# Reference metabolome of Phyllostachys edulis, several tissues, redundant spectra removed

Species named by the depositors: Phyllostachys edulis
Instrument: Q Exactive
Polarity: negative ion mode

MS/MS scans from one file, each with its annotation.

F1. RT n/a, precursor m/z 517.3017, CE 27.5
59.0139 51 C2H3O2-
71.0139 4 C3H3O2-
171.1029 16 C9H15O3-
277.2177 22 C18H29O2-
295.2281 100 C18H31O3-
296.2310 6
Which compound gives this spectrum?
Ion formula C26H45O10-; adduct and structure open. Class: Fatty Acyls. Confidence 0.96.

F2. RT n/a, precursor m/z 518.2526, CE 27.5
78.9591 66 O3P-
96.9698 6 H2O4P-
152.9961 100 C3H6O5P-
431.2206 40 C21H36O7P-
518.2526 5 precursor
Best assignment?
Lipid LPS 18:3 (C24H42NO9P, [M-H]-); chains and positions are not fixed. Confidence 0.93.

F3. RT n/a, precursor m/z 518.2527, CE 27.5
78.9591 45 O3P-
96.9697 6 H2O4P-
152.9960 100 C3H6O5P-
431.2204 21 C21H36O7P-
518.2534 4 precursor
What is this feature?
Lipid LPS 18:3 (C24H42NO9P, [M-H]-); chains and positions are not fixed. Confidence 0.94.

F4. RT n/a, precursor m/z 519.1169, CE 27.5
59.0138 74 C2H3O2-
61.9883 32
71.0139 46 C3H3O2-
73.0294 14 C3H5O2-
83.0139 51 C4H3O2-
85.0296 21 C4H5O2-
89.0245 22 C3H5O3-
93.0346 14 C6H5O-
96.9601 8
101.0246 26 C4H5O3-
107.0140 9
113.0246 23 C5H5O3-
119.0503 16 C8H7O-
121.0299 8 C7H5O2-
122.0372 11 C7H6O2-•
137.0244 15 C7H5O3-
137.0610 8 C8H9O2-
151.0037 21
161.0456 7 C6H9O5-
173.0458 8 C7H9O5-
191.0558 9 C7H11O6-
271.0253 10
271.0612 54 C15H11O5-
299.0193 14
315.0513 7 C16H11O7-
357.1345 100 C20H21O6-
357.2638 10
519.1120 21 precursor
Best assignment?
Ion formula C24H23O13-; adduct and structure open. Confidence 0.97.

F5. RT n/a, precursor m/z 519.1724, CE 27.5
59.0139 16 C2H3O2-
71.0139 11 C3H3O2-
89.0245 8 C3H5O3-
101.0246 8 C4H5O3-
113.0245 4 C5H5O3-
119.0139 5
149.0246 29 C8H5O3-
151.0609 6 C5H11O5-
163.0401 4 C9H7O3-
164.0480 29 C9H8O3-•
175.0038 34
179.0715 6 C10H11O3-
190.0274 84 C10H6O4-•
191.0332 6
205.0507 88 C11H9O4-
206.0571 8
221.0824 9 C12H13O4-
223.0614 66 C11H11O5-
265.0717 29 C13H13O6-
295.0820 4 C14H15O7-
325.0932 4 C15H17O8-
519.1718 100 precursor
What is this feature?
Ion formula C22H31O14-; adduct and structure open. Confidence 1.00.

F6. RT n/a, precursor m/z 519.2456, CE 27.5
59.0139 100 C2H3O2-
71.0139 55 C3H3O2-
73.0295 17 C3H5O2-
83.0139 10 C4H3O2-
85.0296 27 C4H5O2-
87.0088 6 C3H3O3-
89.0246 12 C3H5O3-
95.0138 6 C5H3O2-
99.0089 8 C4H3O3-
101.0246 39 C4H5O3-
109.0297 4 C6H5O2-
113.0246 27 C5H5O3-
119.0352 5 C4H7O4-
125.0246 7 C6H5O3-
143.0351 8 C6H7O4-
161.0457 22 C6H9O5-
315.1816 10 C16H27O6-
357.2656 11 C20H37O5-
431.1134 4
459.2239 18 C22H35O10-
477.2347 33 C22H37O11-
Which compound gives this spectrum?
Ion formula C24H39O12-; adduct and structure open. Confidence 1.00.

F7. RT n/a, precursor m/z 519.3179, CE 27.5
55.0190 3 C3H3O-
57.0346 4 C3H5O-
59.0139 43 C2H3O2-
71.0139 39 C3H3O2-
73.0295 10 C3H5O2-
83.0138 5 C4H3O2-
85.0296 19 C4H5O2-
87.0090 4 C3H3O3-
89.0245 16 C3H5O3-
95.0138 4 C5H3O2-
99.0089 4 C4H3O3-
101.0245 25 C4H5O3-
111.0089 3 C5H3O3-
113.0246 15 C5H5O3-
119.0353 7 C4H7O4-
121.1022 3 C9H13-
159.0299 2 C6H7O5-
161.0459 7 C6H9O5-
171.1392 2 C10H19O2-
173.0462 3 C7H9O5-
200.1418 2
269.1755 2 C15H25O4-
357.2646 25 C20H37O5-
358.2678 2
362.1949 8
394.1845 3
501.3062 3
519.3174 100 precursor
Annotation?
Ion C26H47O10-, likely [M-H]- of C26H48O10; structure open. Confidence 0.97.

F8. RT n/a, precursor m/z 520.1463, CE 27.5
59.0139 5 C2H3O2-
71.0139 3 C3H3O2-
85.0296 4 C4H5O2-
101.0244 2 C4H5O3-
116.0507 3 C8H6N-
123.0091 5
124.0168 12 C6H4O3-•
125.0246 16 C6H5O3-
137.0246 36 C7H5O3-
149.0244 2 C8H5O3-
167.0351 2 C8H7O4-
206.0612 5 C14H8NO-
222.0559 2 C14H8NO2-
250.0523 3 C15H8NO3-
252.0668 5 C15H10NO3-
253.0745 11 C15H11NO3-•
254.0812 2
278.0479 3
279.0537 5 C16H9NO4-•
296.0568 9 C16H10NO5-
297.0643 10 C16H11NO5-•
313.0563 2 C13H13O9-
326.0673 3 C17H12NO6-
339.0753 9 C18H13NO6-•
357.0860 10 C18H15NO7-•
373.0770 2
502.1368 4 C24H24NO11-
520.1464 100 precursor
What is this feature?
Ion C24H26NO12-, likely [M-H]- of C24H27NO12; structure open. Confidence 0.72.

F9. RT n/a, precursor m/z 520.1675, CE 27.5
59.0139 11 C2H3O2-
61.9883 100
71.0139 9 C3H3O2-
83.0139 8 C4H3O2-
85.0296 5 C4H5O2-
89.0244 5 C3H5O3-
357.1356 4 C20H21O6-
358.1381 13
What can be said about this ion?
Precursor ion composition C21H30NO14-; no structure assigned.

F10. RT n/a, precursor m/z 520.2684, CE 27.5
78.9591 44 O3P-
96.9698 6 H2O4P-
152.9960 100 C3H6O5P-
433.2363 24 C21H38O7P-
520.2676 5 precursor
Best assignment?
Ion C24H43NO9P-, likely [M-H]- of C24H44NO9P; structure open. Class: Glycerophospholipids. Confidence 1.00.

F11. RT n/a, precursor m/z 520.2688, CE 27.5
78.9591 65 O3P-
96.9697 5 H2O4P-
152.9961 100 C3H6O5P-
433.2362 39 C21H38O7P-
520.2684 5 precursor
Best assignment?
Ion C24H43NO9P-, likely [M-H]- of C24H44NO9P; structure open. Class: Glycerophospholipids. Confidence 1.00.

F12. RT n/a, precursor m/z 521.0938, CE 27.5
59.0139 9 C2H3O2-
60.9931 14 CHO3-
71.0140 6 C3H3O2-
85.0297 8 C4H5O2-
88.9882 100 C2HO4-
117.0348 4 C8H5O-
145.0295 6 C9H5O2-
178.9810 7
265.0717 4 C13H13O6-
283.0615 19 C16H11O5-
311.0563 38 C17H11O6-
431.0986 43 C21H19O10-
Which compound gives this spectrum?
Formula C23H22O14 ([M-H]-), rings plus double bonds: 13. No structure assigned.

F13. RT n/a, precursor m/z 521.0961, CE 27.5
57.0346 10 C3H5O-
59.0139 15 C2H3O2-
71.0139 11 C3H3O2-
85.0296 100 C4H5O2-
89.0246 8 C3H5O3-
101.0245 5 C4H5O3-
111.0089 4 C5H3O3-
129.0195 10 C5H5O4-
135.0455 12 C8H7O2-
147.0299 17 C5H7O5-
149.0245 11 C8H5O3-
164.0481 9
165.0518 4
167.0357 5 C8H7O4-
175.0040 10
190.0273 22 C10H6O4-•
191.0187 43
192.0325 6
205.0509 25 C11H9O4-
206.0544 16
207.0550 8
209.0303 15 C6H9O8-
223.0615 13 C11H11O5-
224.0646 12
225.0668 7
265.0715 5 C13H13O6-
266.0759 5
359.0623 24 C14H15O11-
Identity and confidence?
Ion C23H21O14-, likely [M-H]- of C23H22O14; structure open. Confidence 0.94.

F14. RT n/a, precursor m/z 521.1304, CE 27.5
108.0218 56 C6H4O2-•
109.0298 23 C6H5O2-
149.0248 5 C8H5O3-
152.0117 76 C7H4O4-•
153.0196 25 C7H5O4-
164.0482 6
175.0038 7
176.0116 11
190.0273 23 C10H6O4-•
191.0350 21 C10H7O4-
205.0508 19 C11H9O4-
209.0457 3 C10H9O5-
223.0609 3 C11H11O5-
315.0720 18 C13H15O9-
353.0874 8
521.1304 100 precursor
What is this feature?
Ion formula C24H25O13-; adduct and structure open. Class: Organooxygen compounds. Confidence 1.00.

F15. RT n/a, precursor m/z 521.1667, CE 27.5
57.0345 8 C3H5O-
59.0139 25 C2H3O2-
60.9931 4 CHO3-
61.9883 6
71.0139 20 C3H3O2-
85.0296 58 C4H5O2-
87.0088 4 C3H3O3-
88.9881 28 C2HO4-
89.0245 19 C3H5O3-
96.9602 8
101.0246 8 C4H5O3-
108.0218 4
111.0090 9 C5H3O3-
113.0245 6 C5H5O3-
116.9289 8
119.0349 4 C4H7O4-
121.0297 100 C7H5O2-
129.0194 8 C5H5O4-
135.0455 7 C8H7O2-
145.0297 4 C9H5O2-
147.0301 10 C5H7O5-
167.0352 5 C8H7O4-
191.0199 26 C6H7O7-
191.0563 5 C7H11O6-
204.0432 12 C11H8O4-•
209.0306 11 C6H9O8-
219.0660 9 C12H11O4-
359.0630 17 C14H15O11-
What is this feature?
Ion C25H29O12-, likely [M-H]- of C25H30O12; structure open. Confidence 0.97.

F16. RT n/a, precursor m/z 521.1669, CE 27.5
59.0138 8 C2H3O2-
71.0139 7 C3H3O2-
85.0296 5 C4H5O2-
108.0218 28 C6H4O2-•
109.0297 5 C6H5O2-
119.0504 8 C8H7O-
132.0220 15
133.0300 5 C8H5O2-
134.0376 36 C8H6O2-•
135.0454 42 C8H7O2-
145.0297 9 C9H5O2-
147.0455 8 C9H7O2-
149.0246 6 C8H5O3-
149.0611 5 C9H9O2-
152.0116 24 C7H4O4-•
160.0168 74
161.0247 9 C9H5O3-
165.0559 17 C9H9O3-
175.0401 100 C10H7O3-
190.0274 11 C10H6O4-•
193.0508 22 C10H9O4-
205.0508 8 C11H9O4-
223.0612 6 C11H11O5-
297.0613 8 C13H13O8-
337.0932 45 C16H17O8-
473.1455 92 C24H25O10-
474.1502 7
503.1566 9 C25H27O11-
Annotation?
Ion C25H29O12-, likely [M-H]- of C25H30O12; structure open. Confidence 1.00.

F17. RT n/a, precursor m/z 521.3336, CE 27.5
55.0189 2 C3H3O-
57.0346 4 C3H5O-
59.0139 30 C2H3O2-
71.0139 35 C3H3O2-
72.9932 2 C2HO3-
73.0296 9 C3H5O2-
75.0088 2 C2H3O3-
83.0139 5 C4H3O2-
85.0296 16 C4H5O2-
87.0088 2 C3H3O3-
89.0246 14 C3H5O3-
95.0139 3 C5H3O2-
99.0088 3 C4H3O3-
101.0246 22 C4H5O3-
109.0296 1 C6H5O2-
111.0088 2 C5H3O3-
113.0246 14 C5H5O3-
119.0352 6 C4H7O4-
143.0350 2 C6H7O4-
153.0196 3 C7H5O4-
159.0300 2 C6H7O5-
161.0457 5 C6H9O5-
179.0565 2 C6H11O6-
201.1497 2 C11H21O3-
229.0871 2 C14H13O3-
359.2804 26 C20H39O5-
477.1418 3
521.3339 100 precursor
Identity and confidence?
Ion C26H49O10-, likely [M-H]- of C26H50O10; structure open. Confidence 0.98.

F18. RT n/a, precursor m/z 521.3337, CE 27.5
55.0189 3 C3H3O-
57.0346 4 C3H5O-
59.0139 30 C2H3O2-
71.0139 37 C3H3O2-
72.9933 3 C2HO3-
73.0295 8 C3H5O2-
75.0086 2 C2H3O3-
83.0140 5 C4H3O2-
85.0296 19 C4H5O2-
87.0088 3 C3H3O3-
89.0246 14 C3H5O3-
93.0347 6 C6H5O-
95.0138 3 C5H3O2-
99.0090 4 C4H3O3-
101.0245 27 C4H5O3-
111.0088 3 C5H3O3-
113.0247 13 C5H5O3-
119.0351 7 C4H7O4-
124.0172 2
125.0246 5 C6H5O3-
137.0246 11 C7H5O3-
149.9958 4
161.0458 5 C6H9O5-
168.0067 6 C7H4O5-•
191.0562 2 C7H11O6-
359.2805 28 C20H39O5-
387.0945 2
521.3340 100 precursor
Identity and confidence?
Ion C26H49O10-, likely [M-H]- of C26H50O10; structure open. Confidence 0.97.

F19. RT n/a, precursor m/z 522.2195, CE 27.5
59.0138 19 C2H3O2-
61.9884 100
71.0139 8 C3H3O2-
101.0245 6 C4H5O3-
173.0459 4 C7H9O5-
What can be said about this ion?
Level 4: C22H36NO13-.

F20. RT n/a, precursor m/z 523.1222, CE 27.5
59.0139 7 C2H3O2-
60.9932 7 CHO3-
88.9882 41 C2HO4-
96.9601 7
119.0505 60 C8H7O-
145.0296 6 C9H5O2-
160.0404 7
163.0403 100 C9H7O3-
164.0460 4
179.0715 8 C10H11O3-
325.0930 36 C15H17O8-
523.1197 5 precursor
Identity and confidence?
Ion C21H28ClO13-, likely [M+Cl]- of C21H28O13; structure open. Confidence 0.95.

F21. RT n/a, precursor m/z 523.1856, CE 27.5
57.0344 2 C3H5O-
59.0139 12 C2H3O2-
71.0139 11 C3H3O2-
73.0294 3 C3H5O2-
78.9860 5 CH3O2S-
79.9574 8
80.9652 52 HO3S-
85.0296 7 C4H5O2-
87.0088 3 C3H3O3-
89.0245 4 C3H5O3-
94.9810 13 CH3O3S-
97.0295 2 C5H5O2-
101.0245 6 C4H5O3-
106.9809 3 C2H3O3S-
113.0250 3 C5H5O3-
122.9758 2 C2H3O4S-
125.0245 3 C6H5O3-
134.9760 4 C3H3O4S-
135.0454 2 C8H7O2-
148.9916 5 C4H5O4S-
152.9864 5 C3H5O5S-
164.9864 11 C4H5O5S-
225.0077 13 C6H9O7S-
299.0445 3 C9H15O9S-
325.2019 4 C18H29O5-
361.2950 5
523.1857 100 precursor
Annotation?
Ion formula C22H35O12S-; adduct and structure open. Confidence 0.97.

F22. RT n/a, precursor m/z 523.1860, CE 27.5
59.0139 12 C2H3O2-
61.9883 2
71.0139 15 C3H3O2-
73.0295 4 C3H5O2-
75.0089 2 C2H3O3-
78.9859 5 CH3O2S-
79.9574 9
80.9653 54 HO3S-
85.0296 7 C4H5O2-
87.0087 3 C3H3O3-
88.0405 8
89.0246 4 C3H5O3-
94.9810 12 CH3O3S-
101.0246 7 C4H5O3-
106.9809 3 C2H3O3S-
108.0220 4
109.0295 2 C6H5O2-
113.0246 5 C5H5O3-
122.9760 5 C2H3O4S-
125.0246 3 C6H5O3-
134.9758 3 C3H3O4S-
148.9916 5 C4H5O4S-
152.9865 6 C3H5O5S-
164.9865 9 C4H5O5S-
206.9973 2 C6H7O6S-
225.0077 15 C6H9O7S-
361.2964 3
523.1855 100 precursor
Which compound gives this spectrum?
Ion C22H35O12S-, likely [M-H]- of C22H36O12S; structure open. Confidence 0.96.
